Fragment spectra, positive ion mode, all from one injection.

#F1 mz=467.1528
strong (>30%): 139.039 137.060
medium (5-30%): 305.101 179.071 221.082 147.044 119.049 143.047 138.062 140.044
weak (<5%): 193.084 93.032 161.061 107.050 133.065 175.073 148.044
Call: C22H27O11+; most likely C22H26O11 as [M+H]+. No structure assigned. Likely class: Flavonoids. RT = 2.0 min.
Candidates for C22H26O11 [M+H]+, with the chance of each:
COc1cc(C2Oc3cc(O)cc(OC4OC(CO)C(O)C(O)C4O)c3CC2O)ccc1O (in silico) (0.14)
Symplocoside, COc1cc(C2Oc3cc(OC4OC(CO)C(O)C(O)C4O)cc(O)c3CC2O)ccc1O (0.06)
none of these (0.80)
Peak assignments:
305.101 = C16H17O6+
221.082 = C12H13O4+
179.071 = C10H11O3+
147.044 = C9H7O2+
143.047 = C10H7O+
139.039 = C7H7O3+
137.060 = C8H9O2+
119.049 = C8H7O+

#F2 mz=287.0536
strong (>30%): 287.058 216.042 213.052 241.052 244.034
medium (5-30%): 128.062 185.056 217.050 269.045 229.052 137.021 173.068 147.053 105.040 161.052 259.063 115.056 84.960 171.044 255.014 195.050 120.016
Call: The ion is C15H11O6+. RT = 2.5 min.
Peak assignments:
287.058 = C15H11O6+ (precursor)
269.045 = C15H9O5+ (loss of H2O)
241.052 = C14H9O4+ (loss of CH2O2)
229.052 = C13H9O4+ (loss of C2H2O2)
217.050 = C12H9O4+ (loss of C3H2O2)
213.052 = C13H9O3+ (loss of C2H2O3)
171.044 = C11H7O2+
115.056 = C9H7+

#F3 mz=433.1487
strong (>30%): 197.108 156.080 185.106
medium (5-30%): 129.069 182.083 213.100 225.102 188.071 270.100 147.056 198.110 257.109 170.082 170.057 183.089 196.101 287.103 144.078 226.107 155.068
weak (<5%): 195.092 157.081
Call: C23H21N4O5+; most likely C23H20N4O5 as [M+H]+. No structure assigned. Likely class: Carboxylic acids and derivatives. RT = 3.0 min.
Candidates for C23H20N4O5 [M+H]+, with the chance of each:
Tryptoquivaline G, CC1(C)C(=O)N2c3ccccc3C3(CC(n4cnc5ccccc5c4=O)C(=O)O3)C2N1O (0.30)
none of these (0.70)
Peak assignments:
287.103 = C15H15N2O4+
257.109 = C18H13N2+
225.102 = C14H13N2O+
197.108 = C13H13N2+
195.092 = C13H11N2+
188.071 = C11H10NO2+
185.106 = C12H13N2+
182.083 = C9H12NO3+
170.082 = C8H12NO3+
170.057 = C6H8N3O3+
156.080 = C11H10N+
155.068 = C3H11N2O5+
147.056 = C8H7N2O+
129.069 = C10H9+

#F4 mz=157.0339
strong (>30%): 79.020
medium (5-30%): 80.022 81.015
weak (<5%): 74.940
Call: The ion is C4H13O2S2+. RT = 6.9 min.
Peak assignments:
79.020 = C2H7OS+ (loss of C2H6OS)

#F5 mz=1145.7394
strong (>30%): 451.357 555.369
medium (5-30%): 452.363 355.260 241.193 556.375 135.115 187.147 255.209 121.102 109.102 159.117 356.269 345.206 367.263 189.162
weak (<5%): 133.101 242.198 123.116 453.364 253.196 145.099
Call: The ion is C68H105O14+. RT = 4.4 min.
Peak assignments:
451.357 = C31H47O2+
367.263 = C25H35O2+
355.260 = C24H35O2+
345.206 = C21H29O4+
255.209 = C19H27+
253.196 = C19H25+
241.193 = C18H25+
189.162 = C14H21+
187.147 = C14H19+
159.117 = C12H15+
133.101 = C10H13+
123.116 = C9H15+
121.102 = C9H13+
109.102 = C8H13+

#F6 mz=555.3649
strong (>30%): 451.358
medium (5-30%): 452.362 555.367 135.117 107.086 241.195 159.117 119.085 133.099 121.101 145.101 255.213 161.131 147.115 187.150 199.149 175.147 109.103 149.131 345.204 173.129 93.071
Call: The ion is C34H51O6+. Likely class: Prenol lipids. RT = 4.3 min.
Peak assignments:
555.367 = C34H51O6+ (precursor)
451.358 = C31H47O2+
345.204 = C21H29O4+
255.213 = C19H27+
241.195 = C18H25+
199.149 = C15H19+
187.150 = C14H19+
175.147 = C13H19+
161.131 = C12H17+
159.117 = C12H15+
149.131 = C11H17+
147.115 = C11H15+
145.101 = C11H13+
135.117 = C10H15+
121.101 = C9H13+
119.085 = C9H11+
109.103 = C8H13+
107.086 = C8H11+
93.071 = C7H9+

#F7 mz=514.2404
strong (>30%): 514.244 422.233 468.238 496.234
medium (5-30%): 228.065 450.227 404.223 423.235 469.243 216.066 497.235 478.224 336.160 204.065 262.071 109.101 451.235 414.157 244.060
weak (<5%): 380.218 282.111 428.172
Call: C28H36NO8+; most likely C28H35NO8 as [M+H]+. No structure assigned. Likely class: Carboxylic acids and derivatives. RT = 3.3 min.
Candidates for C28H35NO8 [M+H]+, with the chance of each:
CC(C)=CCCC1(C)Oc2cc3c(c4c2C2C(O4)C(C)(O)CCC21)CN(C(CCC(=O)O)C(=O)O)C3=O (0.28)
CC1CCC2C(C)(C)C(=O)CCC2(C)C12Cc1c(O)cc3c(c1O2)CN(C(CCC(=O)O)C(=O)O)C3=O (0.06)
none of these (0.66)
Peak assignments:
514.244 = C28H36NO8+ (precursor)
496.234 = C28H34NO7+ (loss of H2O)
478.224 = C28H32NO6+ (loss of 2 H2O)
468.238 = C27H34NO6+ (loss of CH2O2)
450.227 = C27H32NO5+ (loss of CH2O2 + H2O)
428.172 = C23H26NO7+ (loss of C5H10O)
422.233 = C26H32NO4+ (loss of C2H4O4)
414.157 = C22H24NO7+
404.223 = C26H30NO3+
336.160 = C21H22NO3+
282.111 = C17H16NO3+
262.071 = C13H12NO5+
244.060 = C13H10NO4+
228.065 = C13H10NO3+
216.066 = C12H10NO3+
204.065 = C11H10NO3+
109.101 = C8H13+

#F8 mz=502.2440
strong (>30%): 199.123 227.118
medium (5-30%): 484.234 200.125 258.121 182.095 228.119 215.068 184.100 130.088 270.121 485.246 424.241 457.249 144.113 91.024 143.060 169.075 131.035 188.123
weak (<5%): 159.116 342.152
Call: C28H32N5O4+; most likely C28H31N5O4 as [M+H]+. No structure assigned. Likely class: Diazanaphthalenes. RT = 3.2 min.
Candidates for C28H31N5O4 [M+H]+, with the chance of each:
Scequinadoline C, CC(C)C1NC2N(C1=O)c1ccccc1C2(O)CC1C(=O)NC(C(C)C)c2nc3ccccc3c(=O)n21 (0.45)
none of these (0.55)
Peak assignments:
484.234 = C28H30N5O3+ (loss of H2O)
227.118 = C14H15N2O+
199.123 = C13H15N2+
182.095 = C13H12N+
169.075 = C11H9N2+
159.116 = C12H15+
144.113 = C6H14N3O+
143.060 = C9H7N2+

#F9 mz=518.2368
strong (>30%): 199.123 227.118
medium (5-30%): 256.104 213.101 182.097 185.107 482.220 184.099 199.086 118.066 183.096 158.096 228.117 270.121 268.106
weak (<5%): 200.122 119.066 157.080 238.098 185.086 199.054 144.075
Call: C28H32N5O5+; most likely C28H31N5O5 as [M+H]+. No structure assigned. Likely class: Diazanaphthalenes. RT = 3.1 min.
Peak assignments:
482.220 = C28H28N5O3+ (loss of 2 H2O)
256.104 = C9H14N5O4+
238.098 = C14H12N3O+
227.118 = C14H15N2O+
213.101 = C13H13N2O+
199.123 = C13H15N2+
199.086 = C12H11N2O+
185.107 = C12H13N2+
182.097 = C13H12N+
158.096 = C11H12N+
118.066 = C8H8N+

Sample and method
MS platform: Maxis II HD Bruker q-TOF
Study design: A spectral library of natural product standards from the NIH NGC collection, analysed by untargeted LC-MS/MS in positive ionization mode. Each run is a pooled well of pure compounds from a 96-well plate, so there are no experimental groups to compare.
Preparation in this study: Pooled pure compounds per plate column, analysed by LC-ESI-MS/MS on a Maxis II HD Bruker q-TOF in positive mode with one LC method.
Material: 2,4,6-trihydroxy-2-[(4-hydroxyphenyl)methyl]-1-benzofuran-3-one
Run type: standard
Title: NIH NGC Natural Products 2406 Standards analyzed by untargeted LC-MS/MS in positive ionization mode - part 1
Keywords: Natural Products, NIH, Standards, Spectral libraries, Pure compounds
